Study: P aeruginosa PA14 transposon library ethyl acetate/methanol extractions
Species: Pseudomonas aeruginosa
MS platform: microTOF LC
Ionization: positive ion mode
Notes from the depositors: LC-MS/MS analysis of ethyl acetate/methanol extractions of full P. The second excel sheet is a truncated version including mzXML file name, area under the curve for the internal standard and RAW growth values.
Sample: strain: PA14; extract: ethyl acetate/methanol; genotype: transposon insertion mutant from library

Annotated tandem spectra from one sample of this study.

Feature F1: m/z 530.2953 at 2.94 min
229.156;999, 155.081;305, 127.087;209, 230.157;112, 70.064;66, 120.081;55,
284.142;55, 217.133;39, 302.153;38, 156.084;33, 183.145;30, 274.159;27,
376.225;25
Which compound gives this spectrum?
Ion C27H40N5O6+, likely [M+H]+ of C27H39N5O6; structure open. Confidence 1.00.
Peaks:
70.064 C4H8N+
120.081 C8H10N+
127.087 C6H11N2O+
155.081 C7H11N2O2+
Chance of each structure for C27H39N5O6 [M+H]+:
0.49 CCC(C)C(NC(=O)C1CCCN1C(=O)C(Cc1ccccc1)NC(=O)C1CCCN1C(=O)CN)C(=O)O
0.21 CC(C)CC(NC(=O)C1CCCN1C(=O)C(Cc1ccccc1)NC(=O)C1CCCN1C(=O)CN)C(=O)O
0.30 not listed

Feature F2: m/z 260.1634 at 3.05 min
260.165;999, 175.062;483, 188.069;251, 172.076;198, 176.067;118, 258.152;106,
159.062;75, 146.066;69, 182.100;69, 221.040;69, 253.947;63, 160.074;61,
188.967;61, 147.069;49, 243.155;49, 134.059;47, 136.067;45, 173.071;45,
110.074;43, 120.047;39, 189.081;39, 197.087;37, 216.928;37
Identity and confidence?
Ion C16H22NO2+, likely [M+H]+ of C16H21NO2; structure open. Confidence 0.90.
Peaks:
134.059 C8H8NO+
160.074 C10H10NO+
172.076 C11H10NO+
188.069 C11H10NO2+
260.165 C16H22NO2+ (precursor)
Chance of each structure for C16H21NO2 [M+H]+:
0.14 2-heptyl-3-hydroxy-4(1H)-Quinolone, CCCCCCCc1nc2ccccc2c(O)c1O
0.86 not listed

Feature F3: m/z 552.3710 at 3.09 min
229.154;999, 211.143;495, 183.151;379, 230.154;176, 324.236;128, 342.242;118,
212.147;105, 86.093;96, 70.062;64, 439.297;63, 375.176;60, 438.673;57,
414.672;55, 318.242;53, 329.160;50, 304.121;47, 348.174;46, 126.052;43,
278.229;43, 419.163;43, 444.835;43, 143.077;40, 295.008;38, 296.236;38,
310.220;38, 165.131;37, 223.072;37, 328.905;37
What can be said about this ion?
Ion C28H50N5O6+, likely [M+H]+ of C28H49N5O6; structure open. Confidence 0.92.
Peaks:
183.151 C10H19N2O+
229.154 C11H21N2O3+
278.229 C14H32NO4+
Chance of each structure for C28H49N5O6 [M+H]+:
0.17 CC(C)CC(N)C(=O)N1CCCC1C(=O)NC(CC(C)C)C(=O)N1CCCC1C(=O)NC(CC(C)C)C(=O)O
0.16 CCC(C)C(N)C(=O)N1CCCC1C(=O)NC(C(=O)N1CCCC1C(=O)NC(C(=O)O)C(C)CC)C(C)CC (in silico)
0.67 not listed

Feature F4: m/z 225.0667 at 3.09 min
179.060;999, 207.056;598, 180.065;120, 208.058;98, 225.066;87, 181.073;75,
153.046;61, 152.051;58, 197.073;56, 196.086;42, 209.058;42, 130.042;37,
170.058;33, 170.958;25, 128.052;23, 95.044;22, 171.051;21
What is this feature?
[M+H]+ of C13H8N2O2: phenazine-1-carboxylic acid, O=C(O)c1cccc2nc3ccccc3nc12. Likely class: Diazanaphthalenes. Confidence 0.94.
Peaks:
152.051 C11H6N+
179.060 C12H7N2+
197.073 C12H9N2O+
207.056 C13H7N2O+
225.066 C13H9N2O2+ (precursor)
Chance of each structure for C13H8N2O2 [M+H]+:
0.94 phenazine-1-carboxylic acid, O=C(O)c1cccc2nc3ccccc3nc12
0.06 not listed

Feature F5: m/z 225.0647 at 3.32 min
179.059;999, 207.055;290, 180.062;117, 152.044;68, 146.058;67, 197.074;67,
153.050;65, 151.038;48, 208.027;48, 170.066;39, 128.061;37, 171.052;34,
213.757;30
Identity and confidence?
[M+H]+ of C13H8N2O2: phenazine-1-carboxylic acid, O=C(O)c1cccc2nc3ccccc3nc12. Confidence 0.93.
Peaks:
179.059 C12H7N2+
207.055 C13H7N2O+
Chance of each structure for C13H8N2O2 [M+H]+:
0.93 phenazine-1-carboxylic acid, O=C(O)c1cccc2nc3ccccc3nc12
0.07 not listed

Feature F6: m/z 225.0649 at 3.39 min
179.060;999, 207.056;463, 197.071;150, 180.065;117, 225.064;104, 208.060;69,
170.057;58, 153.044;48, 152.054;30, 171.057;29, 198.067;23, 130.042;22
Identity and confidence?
[M+H]+ of C13H8N2O2: phenazine-1-carboxylic acid, O=C(O)c1cccc2nc3ccccc3nc12. Confidence 0.95.
Peaks:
179.060 C12H7N2+
197.071 C12H9N2O+
207.056 C13H7N2O+
225.064 C13H9N2O2+ (precursor)
Chance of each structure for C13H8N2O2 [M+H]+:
0.95 phenazine-1-carboxylic acid, O=C(O)c1cccc2nc3ccccc3nc12
0.05 not listed

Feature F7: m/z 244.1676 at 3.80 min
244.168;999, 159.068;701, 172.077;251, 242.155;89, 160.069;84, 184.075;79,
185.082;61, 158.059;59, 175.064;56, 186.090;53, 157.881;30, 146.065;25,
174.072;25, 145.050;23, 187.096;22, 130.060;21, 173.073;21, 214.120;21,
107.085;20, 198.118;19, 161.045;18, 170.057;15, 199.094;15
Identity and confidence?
[M+H]+ of C16H21NO: HHQ, CCCCCCCc1cc(=O)c2ccccc2[nH]1. Confidence 0.94.
Peaks:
158.059 C10H8NO+
172.077 C11H10NO+
186.090 C12H12NO+
244.168 C16H22NO+ (precursor)
Chance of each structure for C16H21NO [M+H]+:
0.94 HHQ, CCCCCCCc1cc(=O)c2ccccc2[nH]1
0.06 not listed

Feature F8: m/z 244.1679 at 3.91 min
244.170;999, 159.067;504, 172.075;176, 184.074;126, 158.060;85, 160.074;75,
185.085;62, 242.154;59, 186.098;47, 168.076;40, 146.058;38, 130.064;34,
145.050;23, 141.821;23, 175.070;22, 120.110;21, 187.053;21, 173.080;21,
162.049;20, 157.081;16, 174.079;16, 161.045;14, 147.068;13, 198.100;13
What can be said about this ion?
[M+H]+ of C16H21NO: HHQ, CCCCCCCc1cc(=O)c2ccccc2[nH]1. Likely class: Quinolines and derivatives. Confidence 0.94.
Peaks:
130.064 C9H8N+
158.060 C10H8NO+
160.074 C10H10NO+
172.075 C11H10NO+
244.170 C16H22NO+ (precursor)
Chance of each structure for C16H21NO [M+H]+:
0.94 HHQ, CCCCCCCc1cc(=O)c2ccccc2[nH]1
0.06 not listed

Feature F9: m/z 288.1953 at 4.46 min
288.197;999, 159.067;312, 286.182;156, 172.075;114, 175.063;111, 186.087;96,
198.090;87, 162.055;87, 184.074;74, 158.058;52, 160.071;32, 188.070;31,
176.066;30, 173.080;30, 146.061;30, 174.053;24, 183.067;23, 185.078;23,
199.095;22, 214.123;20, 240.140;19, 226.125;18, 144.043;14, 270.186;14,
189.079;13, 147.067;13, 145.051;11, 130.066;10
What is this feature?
Ion formula C18H26NO2+; adduct and structure open. Confidence 1.00.
Peaks:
144.043 C9H6NO+
146.061 C9H8NO+
162.055 C9H8NO2+
172.075 C11H10NO+
174.053 C10H8NO2+
188.070 C11H10NO2+
214.123 C14H16NO+
226.125 C15H16NO+
240.140 C16H18NO+
270.186 C18H24NO+
288.197 C18H26NO2+ (precursor)

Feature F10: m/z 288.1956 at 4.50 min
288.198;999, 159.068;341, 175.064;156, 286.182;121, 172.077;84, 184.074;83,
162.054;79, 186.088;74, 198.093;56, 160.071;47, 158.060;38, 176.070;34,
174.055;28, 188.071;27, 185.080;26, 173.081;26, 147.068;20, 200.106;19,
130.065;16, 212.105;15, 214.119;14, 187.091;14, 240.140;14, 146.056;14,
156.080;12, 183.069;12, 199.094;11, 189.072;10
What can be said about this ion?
Ion formula C18H26NO2+; adduct and structure open. Confidence 1.00.
Peaks:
130.065 C9H8N+
158.060 C10H8NO+
162.054 C9H8NO2+
172.077 C11H10NO+
174.055 C10H8NO2+
176.070 C10H10NO2+
188.071 C11H10NO2+
200.106 C13H14NO+
240.140 C16H18NO+
288.198 C18H26NO2+ (precursor)

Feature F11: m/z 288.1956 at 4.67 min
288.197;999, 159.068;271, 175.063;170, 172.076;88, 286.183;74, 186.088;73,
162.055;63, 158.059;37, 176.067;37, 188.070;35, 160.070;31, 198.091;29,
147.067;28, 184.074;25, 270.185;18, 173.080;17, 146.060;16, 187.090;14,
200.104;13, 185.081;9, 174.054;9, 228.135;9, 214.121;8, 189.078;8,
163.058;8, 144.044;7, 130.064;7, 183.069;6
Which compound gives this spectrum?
Ion formula C18H26NO2+; adduct and structure open. Confidence 1.00.
Peaks:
146.060 C9H8NO+
158.059 C10H8NO+
162.055 C9H8NO2+
172.076 C11H10NO+
188.070 C11H10NO2+
270.185 C18H24NO+
288.197 C18H26NO2+ (precursor)

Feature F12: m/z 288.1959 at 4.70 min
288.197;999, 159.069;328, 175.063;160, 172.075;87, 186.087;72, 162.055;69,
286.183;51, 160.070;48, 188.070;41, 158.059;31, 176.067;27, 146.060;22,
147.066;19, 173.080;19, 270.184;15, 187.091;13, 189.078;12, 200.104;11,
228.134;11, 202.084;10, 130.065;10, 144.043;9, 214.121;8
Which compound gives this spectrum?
Ion formula C18H26NO2+; adduct and structure open. Confidence 1.00.
Peaks:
146.060 C9H8NO+
158.059 C10H8NO+
162.055 C9H8NO2+
172.075 C11H10NO+
188.070 C11H10NO2+
270.184 C18H24NO+
288.197 C18H26NO2+ (precursor)

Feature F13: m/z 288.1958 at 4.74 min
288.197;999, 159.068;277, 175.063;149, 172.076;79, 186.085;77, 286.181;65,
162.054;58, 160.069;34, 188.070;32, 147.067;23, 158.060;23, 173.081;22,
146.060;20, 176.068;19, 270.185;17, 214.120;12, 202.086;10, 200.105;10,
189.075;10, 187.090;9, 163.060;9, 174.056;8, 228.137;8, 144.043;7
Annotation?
Ion formula C18H26NO2+; adduct and structure open. Confidence 1.00.
Peaks:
146.060 C9H8NO+
158.060 C10H8NO+
162.054 C9H8NO2+
172.076 C11H10NO+
188.070 C11H10NO2+
214.120 C14H16NO+
270.185 C18H24NO+
288.197 C18H26NO2+ (precursor)

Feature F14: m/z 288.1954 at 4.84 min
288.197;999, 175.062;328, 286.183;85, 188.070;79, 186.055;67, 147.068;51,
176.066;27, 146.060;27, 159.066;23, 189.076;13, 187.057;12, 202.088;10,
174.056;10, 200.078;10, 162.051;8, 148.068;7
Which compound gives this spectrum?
Ion formula C18H26NO2+; adduct and structure open. Confidence 1.00.
Peaks:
146.060 C9H8NO+
188.070 C11H10NO2+
288.197 C18H26NO2+ (precursor)

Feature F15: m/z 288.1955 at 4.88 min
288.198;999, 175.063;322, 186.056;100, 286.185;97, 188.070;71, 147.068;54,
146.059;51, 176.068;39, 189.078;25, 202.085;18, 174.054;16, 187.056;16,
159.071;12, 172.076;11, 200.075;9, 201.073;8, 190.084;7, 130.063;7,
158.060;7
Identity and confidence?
Ion formula C18H26NO2+; adduct and structure open. Confidence 1.00.
Peaks:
146.059 C9H8NO+
174.054 C10H8NO2+
188.070 C11H10NO2+
202.085 C12H12NO2+
288.198 C18H26NO2+ (precursor)

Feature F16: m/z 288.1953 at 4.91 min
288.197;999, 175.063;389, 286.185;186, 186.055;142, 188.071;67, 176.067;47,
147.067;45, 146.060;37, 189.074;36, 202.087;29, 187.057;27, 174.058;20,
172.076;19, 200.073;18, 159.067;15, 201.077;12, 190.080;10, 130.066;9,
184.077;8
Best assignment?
Ion formula C18H26NO2+; adduct and structure open. Confidence 1.00.
Peaks:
146.060 C9H8NO+
172.076 C11H10NO+
188.071 C11H10NO2+
202.087 C12H12NO2+
288.197 C18H26NO2+ (precursor)

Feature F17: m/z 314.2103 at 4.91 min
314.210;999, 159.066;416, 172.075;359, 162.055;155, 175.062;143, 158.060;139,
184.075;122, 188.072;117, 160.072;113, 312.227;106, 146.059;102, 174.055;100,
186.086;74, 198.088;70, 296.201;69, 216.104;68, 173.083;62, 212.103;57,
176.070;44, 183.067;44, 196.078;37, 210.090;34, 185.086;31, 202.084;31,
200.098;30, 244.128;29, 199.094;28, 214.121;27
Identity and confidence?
Ion C20H28NO2+, likely [M+H]+ of C20H27NO2; structure open. Likely class: Quinolines and derivatives. Confidence 0.91.
Peaks:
146.059 C9H8NO+
158.060 C10H8NO+
162.055 C9H8NO2+
172.075 C11H10NO+
174.055 C10H8NO2+
176.070 C10H10NO2+
184.075 C12H10NO+
188.072 C11H10NO2+
202.084 C12H12NO2+
214.121 C14H16NO+
216.104 C13H14NO2+
296.201 C20H26NO+
314.210 C20H28NO2+ (precursor)
Chance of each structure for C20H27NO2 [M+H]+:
0.30 2-((Z)-undec-4'-enyl)-4-hydroxyquinoline N-oxide, CCCCCCC=CCCCc1cc(O)c2ccccc2[n+]1[O-]
0.70 not listed

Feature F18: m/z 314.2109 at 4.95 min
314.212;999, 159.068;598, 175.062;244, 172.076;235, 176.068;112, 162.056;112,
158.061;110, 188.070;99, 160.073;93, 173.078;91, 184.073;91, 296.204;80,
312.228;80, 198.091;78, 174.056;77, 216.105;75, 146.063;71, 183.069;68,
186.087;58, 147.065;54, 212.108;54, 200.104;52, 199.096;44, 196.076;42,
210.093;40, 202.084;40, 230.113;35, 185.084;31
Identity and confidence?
Ion C20H28NO2+, likely [M+H]+ of C20H27NO2; structure open. Confidence 0.91.
Peaks:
158.061 C10H8NO+
162.056 C9H8NO2+
172.076 C11H10NO+
174.056 C10H8NO2+
188.070 C11H10NO2+
198.091 C13H12NO+
202.084 C12H12NO2+
212.108 C14H14NO+
296.204 C20H26NO+
314.212 C20H28NO2+ (precursor)
Chance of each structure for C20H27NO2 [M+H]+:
0.30 2-((Z)-undec-4'-enyl)-4-hydroxyquinoline N-oxide, CCCCCCC=CCCCc1cc(O)c2ccccc2[n+]1[O-]
0.70 not listed

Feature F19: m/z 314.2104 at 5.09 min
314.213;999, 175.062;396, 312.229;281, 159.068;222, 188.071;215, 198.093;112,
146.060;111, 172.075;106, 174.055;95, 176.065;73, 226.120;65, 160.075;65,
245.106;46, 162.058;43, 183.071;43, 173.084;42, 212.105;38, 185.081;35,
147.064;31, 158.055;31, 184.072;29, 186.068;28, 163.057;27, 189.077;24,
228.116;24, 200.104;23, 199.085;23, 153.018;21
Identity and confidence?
Ion C20H28NO2+, likely [M+H]+ of C20H27NO2; structure open. Confidence 0.94.
Peaks:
146.060 C9H8NO+
172.075 C11H10NO+
174.055 C10H8NO2+
188.071 C11H10NO2+
198.093 C13H12NO+
212.105 C14H14NO+
226.120 C15H16NO+
314.213 C20H28NO2+ (precursor)
Chance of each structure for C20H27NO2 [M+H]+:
0.30 1-hydroxy-2-[(Z)-undec-4-enyl]quinolin-4-one, CCCCCCC=CCCCc1cc(=O)c2ccccc2n1O
0.70 not listed

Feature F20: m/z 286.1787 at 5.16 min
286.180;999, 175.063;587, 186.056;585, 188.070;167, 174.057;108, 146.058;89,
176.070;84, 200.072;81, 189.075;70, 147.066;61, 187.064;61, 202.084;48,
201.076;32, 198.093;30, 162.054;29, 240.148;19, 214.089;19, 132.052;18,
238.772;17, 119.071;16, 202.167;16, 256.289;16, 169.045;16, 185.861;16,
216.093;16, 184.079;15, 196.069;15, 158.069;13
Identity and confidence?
Ion C18H24NO2+, likely [M+H]+ of C18H23NO2; structure open. Confidence 0.95.
Peaks:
146.058 C9H8NO+
162.054 C9H8NO2+
174.057 C10H8NO2+
176.070 C10H10NO2+
186.056 C11H8NO2+
188.070 C11H10NO2+
198.093 C13H12NO+
200.072 C12H10NO2+
202.084 C12H12NO2+
286.180 C18H24NO2+ (precursor)
Chance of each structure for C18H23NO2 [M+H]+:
0.30 1-hydroxy-2-(non-1-en-1-yl)quinolin-4-one, CCCCCCCC=Cc1cc(=O)c2ccccc2n1O
0.12 CCCCCCCC=Cc1[nH]c2ccccc2c(=O)c1O (in silico)
0.58 not listed

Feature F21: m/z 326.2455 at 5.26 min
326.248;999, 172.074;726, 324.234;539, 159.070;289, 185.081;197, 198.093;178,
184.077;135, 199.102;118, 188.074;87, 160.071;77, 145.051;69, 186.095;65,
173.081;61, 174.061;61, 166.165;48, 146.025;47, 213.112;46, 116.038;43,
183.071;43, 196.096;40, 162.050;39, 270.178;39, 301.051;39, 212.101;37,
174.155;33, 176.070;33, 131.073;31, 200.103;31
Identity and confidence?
Ion C22H32NO+, likely [M+H]+ of C22H31NO; structure open. Confidence 0.91.
Peaks:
172.074 C11H10NO+
184.077 C12H10NO+
198.093 C13H12NO+
326.248 C22H32NO+ (precursor)
Chance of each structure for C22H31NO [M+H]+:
0.30 2-[(E)-tridec-4-enyl]-1H-quinolin-4-one, CCCCCCCCC=CCCCc1cc(=O)c2ccccc2[nH]1
0.70 not listed

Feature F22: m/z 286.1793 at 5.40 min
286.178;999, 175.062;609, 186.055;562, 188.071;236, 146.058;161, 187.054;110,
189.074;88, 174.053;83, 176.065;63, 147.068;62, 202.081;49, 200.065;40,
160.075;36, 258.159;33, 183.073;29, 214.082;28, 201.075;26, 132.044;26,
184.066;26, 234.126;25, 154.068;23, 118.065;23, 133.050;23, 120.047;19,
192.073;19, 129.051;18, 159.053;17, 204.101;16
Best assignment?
Ion C18H24NO2+, likely [M+H]+ of C18H23NO2; structure open. Confidence 0.95.
Peaks:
132.044 C8H6NO+
146.058 C9H8NO+
160.075 C10H10NO+
174.053 C10H8NO2+
186.055 C11H8NO2+
188.071 C11H10NO2+
234.126 C17H16N+
286.178 C18H24NO2+ (precursor)
Chance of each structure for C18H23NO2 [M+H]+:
0.31 1-hydroxy-2-(non-1-en-1-yl)quinolin-4-one, CCCCCCCC=Cc1cc(=O)c2ccccc2n1O
0.12 CCCCCCCC=Cc1[nH]c2ccccc2c(=O)c1O (in silico)
0.57 not listed
